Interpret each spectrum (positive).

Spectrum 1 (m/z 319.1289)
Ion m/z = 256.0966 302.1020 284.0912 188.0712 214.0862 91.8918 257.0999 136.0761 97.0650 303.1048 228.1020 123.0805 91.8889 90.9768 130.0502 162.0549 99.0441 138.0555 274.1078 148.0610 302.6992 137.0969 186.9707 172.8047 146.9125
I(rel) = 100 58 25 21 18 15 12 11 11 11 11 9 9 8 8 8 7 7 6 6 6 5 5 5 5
ion = [C15H14NO3+ loss of CH5NO2] [C16H16NO5+ loss of NH3] [C16H14NO4+ loss of H2O + NH3] [C11H10NO2+] [C13H12NO2+] - - [C8H10NO+] [C6H9O+] - [C14H14NO2+ loss of C2H5NO3] [C8H11O+] - - [C5H8NO3+] [C9H8NO2+] [C5H7O2+] [C7H8NO2+] [C15H16NO4+ loss of CH3NO] [C5H10NO4+] - [C9H13O+] - - -
What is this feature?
The ion is C16H19N2O5+. Eluted at 3.3 min.

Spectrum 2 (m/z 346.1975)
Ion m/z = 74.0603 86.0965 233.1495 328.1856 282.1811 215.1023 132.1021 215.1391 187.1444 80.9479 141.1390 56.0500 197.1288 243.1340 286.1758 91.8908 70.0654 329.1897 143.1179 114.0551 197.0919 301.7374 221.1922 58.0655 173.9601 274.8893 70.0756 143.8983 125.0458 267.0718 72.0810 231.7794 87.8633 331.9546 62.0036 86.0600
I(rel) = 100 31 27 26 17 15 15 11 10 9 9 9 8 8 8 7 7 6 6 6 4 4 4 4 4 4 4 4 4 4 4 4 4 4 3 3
ion = [C3H8NO+] [C5H12N+] [C10H21N2O4+] [C15H26N3O5+ loss of H2O] [C14H24N3O3+ loss of CH2O2 + H2O] [C9H15N2O4+] [C6H14NO2+] [C10H19N2O3+] [C9H19N2O2+] - [C8H17N2+] [C3H6N+] [C10H17N2O2+] [C11H19N2O4+] [C13H24N3O4+ loss of C2H4O2] - [C4H8N+] - [C7H15N2O+] [C5H8NO2+] [C9H13N2O3+] - - [C3H8N+] - - - - - - - - - - - -
What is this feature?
Likely formula C15H27N3O6 ([M+H]+, ion C15H28N3O6+). Likely class: Carboxylic acids and derivatives. Eluted at 2.5 min.

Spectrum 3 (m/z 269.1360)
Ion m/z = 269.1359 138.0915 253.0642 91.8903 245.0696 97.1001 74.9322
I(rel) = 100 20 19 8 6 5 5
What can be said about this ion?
Not annotated. Eluted at 3.0 min.

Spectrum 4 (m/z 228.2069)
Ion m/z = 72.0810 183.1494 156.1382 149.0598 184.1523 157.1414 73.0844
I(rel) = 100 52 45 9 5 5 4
ion = [C4H10N+] [C10H19N2O+ loss of C2H7N] [C9H18NO+ loss of C3H8N2] - - - -
What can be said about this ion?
The ion is C12H26N3O+. Eluted at 3.2 min.

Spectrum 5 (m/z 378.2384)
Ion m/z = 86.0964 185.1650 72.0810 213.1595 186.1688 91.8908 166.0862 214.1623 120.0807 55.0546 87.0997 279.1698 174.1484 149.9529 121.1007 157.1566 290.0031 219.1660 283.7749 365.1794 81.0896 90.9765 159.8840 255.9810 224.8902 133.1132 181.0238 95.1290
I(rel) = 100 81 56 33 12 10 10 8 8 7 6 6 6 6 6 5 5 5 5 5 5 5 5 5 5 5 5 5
ion = [C5H12N+] [C10H21N2O+] [C4H10N+] [C11H21N2O2+] - - [C9H12NO2+] - [C8H10N+] [C4H7+] - [C15H23N2O3+ loss of C5H9NO] [C9H20NO2+] - [C9H13+] - - - - - - - - - - - [C7H5N2O4+] -
What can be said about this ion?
Likely formula C20H31N3O4 ([M+H]+, ion C20H32N3O4+). Likely class: Polypeptides. Eluted at 2.9 min.
Candidates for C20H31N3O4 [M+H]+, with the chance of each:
Ile-Val-Phe, CCC(C)C(N)C(=O)NC(C(=O)NC(Cc1ccccc1)C(=O)O)C(C)C (0.44)
Leu-Val-Phe, CC(C)CC(N)C(=O)NC(C(=O)NC(Cc1ccccc1)C(=O)O)C(C)C (0.04)
Val-Ile-Phe, CCC(C)C(NC(=O)C(N)C(C)C)C(=O)NC(Cc1ccccc1)C(=O)O (0.03)
other (0.49)

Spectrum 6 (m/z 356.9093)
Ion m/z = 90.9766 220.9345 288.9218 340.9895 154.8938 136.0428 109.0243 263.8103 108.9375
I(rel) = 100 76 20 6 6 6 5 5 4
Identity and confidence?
No annotation. Eluted at 3.3 min.

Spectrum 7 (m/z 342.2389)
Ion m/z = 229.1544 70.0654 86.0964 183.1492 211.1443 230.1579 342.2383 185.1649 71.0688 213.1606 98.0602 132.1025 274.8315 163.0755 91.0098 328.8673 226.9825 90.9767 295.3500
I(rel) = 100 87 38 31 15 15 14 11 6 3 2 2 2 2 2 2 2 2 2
ion = [C11H21N2O3+] [C4H8N+] [C5H12N+] [C10H19N2O+] [C11H19N2O2+] - [C17H32N3O4+ precursor] - - - [C5H8NO+] [C6H14NO2+] - [C10H11O2+] - - - - -
Identity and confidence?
Level 2: diprotin A | C17H31N3O4 | [M+H]+ | O=C(NC(C(=O)O)C(C)CC)C1CCCN1C(=O)C(N)C(C)CC A positional isomer or stereoisomer could give the same spectrum. Class: Carboxylic acids and derivatives. Eluted at 2.6 min.

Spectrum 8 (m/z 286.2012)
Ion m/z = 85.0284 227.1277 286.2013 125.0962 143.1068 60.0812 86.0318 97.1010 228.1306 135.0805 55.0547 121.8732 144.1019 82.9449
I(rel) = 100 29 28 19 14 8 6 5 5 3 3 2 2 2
ion = [C4H5O2+] [C12H19O4+ loss of C3H9N] [C15H28NO4+ precursor] [C8H13O+] [C8H15O2+] [C3H10N+] - [C7H13+] - - - - - -
Best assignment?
The ion is C15H28NO4+. Eluted at 3.2 min.

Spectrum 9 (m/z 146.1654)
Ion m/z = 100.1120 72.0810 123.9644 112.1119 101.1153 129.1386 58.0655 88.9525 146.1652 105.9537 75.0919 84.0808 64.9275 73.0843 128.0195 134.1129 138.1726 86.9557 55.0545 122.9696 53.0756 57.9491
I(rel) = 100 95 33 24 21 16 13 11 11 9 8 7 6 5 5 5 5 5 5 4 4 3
ion = [C6H14N+ loss of CH6N2] [C4H10N+ loss of C3H10N2] - - - [C7H17N2+ loss of NH3] [C3H8N+ loss of C4H12N2] - [C7H20N3+ precursor] - [C3H11N2+ loss of C4H9N] - - - - - - - [C4H7+ loss of C3H13N3] - - -
Annotation?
[M+H]+ of C7H19N3: spermidine, NCCCCNCCCN. Eluted at 3.1 min.
Candidates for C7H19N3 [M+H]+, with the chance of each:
spermidine, NCCCCNCCCN (0.94)
other (0.06)

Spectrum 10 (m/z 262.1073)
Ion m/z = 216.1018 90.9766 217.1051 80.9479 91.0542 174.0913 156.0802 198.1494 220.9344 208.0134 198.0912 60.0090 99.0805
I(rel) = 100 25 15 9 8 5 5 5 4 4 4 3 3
ion = [C13H14NO2+ loss of CH2O2] - - - [C7H7+] [C11H12NO+ loss of C3H4O3] [C11H10N+] - - - - - -
What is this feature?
The ion is C14H16NO4+. Eluted at 3.2 min.

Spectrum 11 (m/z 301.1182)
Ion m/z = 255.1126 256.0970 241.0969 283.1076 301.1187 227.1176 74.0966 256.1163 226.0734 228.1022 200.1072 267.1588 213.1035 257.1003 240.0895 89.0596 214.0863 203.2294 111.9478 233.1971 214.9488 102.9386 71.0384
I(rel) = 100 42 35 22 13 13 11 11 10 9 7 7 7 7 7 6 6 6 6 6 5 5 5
ion = [C15H15N2O2+ loss of CH2O2] [C15H14NO3+ loss of CH3NO] [C14H13N2O2+ loss of C2H4O2] [C16H15N2O3+ loss of H2O] [C16H17N2O4+ precursor] [C14H15N2O+ loss of C2H2O3] - - [C13H10N2O2+•] [C14H14NO2+ loss of C2H3NO2] [C13H14NO+] - - - - - [C13H12NO2+ loss of C3H5NO2] - - - - - -
Best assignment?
The ion is C16H17N2O4+. Eluted at 3.0 min.

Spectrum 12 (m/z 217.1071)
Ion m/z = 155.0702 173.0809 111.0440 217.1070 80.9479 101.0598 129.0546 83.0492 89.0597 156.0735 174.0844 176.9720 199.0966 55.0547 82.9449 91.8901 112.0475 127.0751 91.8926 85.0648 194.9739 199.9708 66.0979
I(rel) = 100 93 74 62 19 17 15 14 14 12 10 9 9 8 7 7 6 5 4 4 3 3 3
ion = [C8H11O3+ loss of C2H6O2] [C8H13O4+ loss of C2H4O] [C6H7O2+] [C10H17O5+ precursor] - [C5H9O2+] [C6H9O3+ loss of C4H8O2] [C5H7O+] [C4H9O2+] - - - [C10H15O4+ loss of H2O] [C4H7+] - - - [C7H11O2+ loss of C3H6O3] - - - - -
Which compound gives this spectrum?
The ion is C10H17O5+. Eluted at 2.7 min.

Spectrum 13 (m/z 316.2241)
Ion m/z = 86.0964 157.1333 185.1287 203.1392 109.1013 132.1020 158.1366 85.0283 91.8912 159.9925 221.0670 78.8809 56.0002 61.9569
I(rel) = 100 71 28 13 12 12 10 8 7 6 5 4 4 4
ion = [C5H12N+] [C8H17N2O+] [C9H17N2O2+] [C9H19N2O3+] [C8H13+] [C6H14NO2+] - [C4H5O2+] - - - - - -
Identity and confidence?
Likely formula C15H29N3O4 ([M+H]+, ion C15H30N3O4+). Eluted at 2.6 min.
Candidates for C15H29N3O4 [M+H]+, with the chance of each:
Leu-Ala-Leu, CC(C)CC(N)C(=O)NC(C)C(=O)NC(CC(C)C)C(=O)O (0.13)
other (0.87)

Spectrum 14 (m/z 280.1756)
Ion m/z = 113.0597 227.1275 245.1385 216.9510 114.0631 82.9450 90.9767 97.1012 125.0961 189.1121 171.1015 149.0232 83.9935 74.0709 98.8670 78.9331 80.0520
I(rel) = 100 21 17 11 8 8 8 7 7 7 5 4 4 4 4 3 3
ion = [C6H9O2+] [C12H19O4+ loss of 2 H2O + NH3] [C12H21O5+ loss of H2O + NH3] - - - - [C7H13+] [C8H13O+] [C9H17O4+ loss of C3H9NO2] [C9H15O3+] - - - - - -
What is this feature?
Likely formula C12H22O6 ([M+NH4]+, ion C12H26NO6+). Eluted at 2.9 min.

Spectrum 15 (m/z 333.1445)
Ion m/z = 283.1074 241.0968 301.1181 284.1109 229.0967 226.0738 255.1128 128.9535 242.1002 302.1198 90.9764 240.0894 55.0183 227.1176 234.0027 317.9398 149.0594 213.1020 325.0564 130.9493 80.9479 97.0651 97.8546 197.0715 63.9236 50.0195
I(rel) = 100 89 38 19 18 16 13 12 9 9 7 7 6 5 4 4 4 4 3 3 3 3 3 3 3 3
ion = [C16H15N2O3+ loss of CH6O2] [C14H13N2O2+ loss of C3H8O3] [C16H17N2O4+ loss of CH4O] - [C13H13N2O2+] [C13H10N2O2+•] [C15H15N2O2+ loss of C2H6O3] - - - - - [C3H3O+] [C14H15N2O+] - - - - - - - - - - - -
What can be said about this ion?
Likely formula C17H20N2O5 ([M+H]+, ion C17H21N2O5+). Eluted at 3.2 min.

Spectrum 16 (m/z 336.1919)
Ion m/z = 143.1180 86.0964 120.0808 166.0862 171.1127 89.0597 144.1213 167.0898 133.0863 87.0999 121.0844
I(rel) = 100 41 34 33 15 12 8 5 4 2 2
ion = [C7H15N2O+] [C5H12N+] [C8H10N+] [C9H12NO2+] [C8H15N2O2+] - - - - - -
Best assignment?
Likely formula C17H25N3O4 ([M+H]+, ion C17H26N3O4+). Eluted at 2.8 min.
Candidates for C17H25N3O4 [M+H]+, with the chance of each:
Gly-Leu-Phe, CC(C)CC(NC(=O)CN)C(=O)NC(Cc1ccccc1)C(=O)O (0.20)
Leu-Gly-Phe, CC(C)CC(N)C(=O)NCC(=O)NC(Cc1ccccc1)C(=O)O (0.05)
Val-Ala-Phe, CC(NC(=O)C(N)C(C)C)C(=O)NC(Cc1ccccc1)C(=O)O (0.04)
other (0.71)

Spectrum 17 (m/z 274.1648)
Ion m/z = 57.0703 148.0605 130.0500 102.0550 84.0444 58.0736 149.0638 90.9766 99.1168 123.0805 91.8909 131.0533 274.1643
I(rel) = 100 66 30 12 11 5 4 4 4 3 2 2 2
ion = [C4H9+] [C5H10NO4+] [C5H8NO3+] [C4H8NO2+] [C4H6NO+] - - - - - - - [C13H24NO5+ precursor]
Identity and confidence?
Likely formula C13H23NO5 ([M+H]+, ion C13H24NO5+). Likely class: Carboxylic acids and derivatives. Eluted at 3.3 min.
Candidates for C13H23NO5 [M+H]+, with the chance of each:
2-(2-propylpentanoylamino)pentanedioic acid, CCCC(CCC)C(=O)NC(CCC(=O)O)C(=O)O (0.23)
2-(2-ethylhexanoylamino)pentanedioic acid, CCCCC(CC)C(=O)NC(CCC(=O)O)C(=O)O (0.06)
Glu-C8:0, CCCCCCCC(=O)NC(CCC(=O)O)C(=O)O (0.04)
other (0.67)

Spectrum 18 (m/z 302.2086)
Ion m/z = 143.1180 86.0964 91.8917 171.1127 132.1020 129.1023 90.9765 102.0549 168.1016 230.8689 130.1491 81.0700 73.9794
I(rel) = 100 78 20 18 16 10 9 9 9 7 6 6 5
ion = [C7H15N2O+] [C5H12N+] - [C8H15N2O2+] [C6H14NO2+] [C6H13N2O+] - [C4H8NO2+] [C9H14NO2+] - - [C6H9+] -
Which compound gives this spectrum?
Likely formula C14H27N3O4 ([M+H]+, ion C14H28N3O4+). Eluted at 2.6 min.
Candidates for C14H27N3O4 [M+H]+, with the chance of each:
Gly-Ile-Ile, CCC(C)C(NC(=O)C(NC(=O)CN)C(C)CC)C(=O)O (0.17)
Gly-Leu-Ile, CCC(C)C(NC(=O)C(CC(C)C)NC(=O)CN)C(=O)O (0.05)
Gly-Ile-Leu, CCC(C)C(NC(=O)CN)C(=O)NC(CC(C)C)C(=O)O (0.04)
other (0.74)

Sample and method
Source: Mus sp.
Mass spectrometer: Q Exactive
Preparation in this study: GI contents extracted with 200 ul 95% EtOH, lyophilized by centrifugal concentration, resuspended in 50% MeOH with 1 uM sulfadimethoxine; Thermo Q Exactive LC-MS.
Material: small intestine lumen contents
Dataset: Mice GI lumen contents
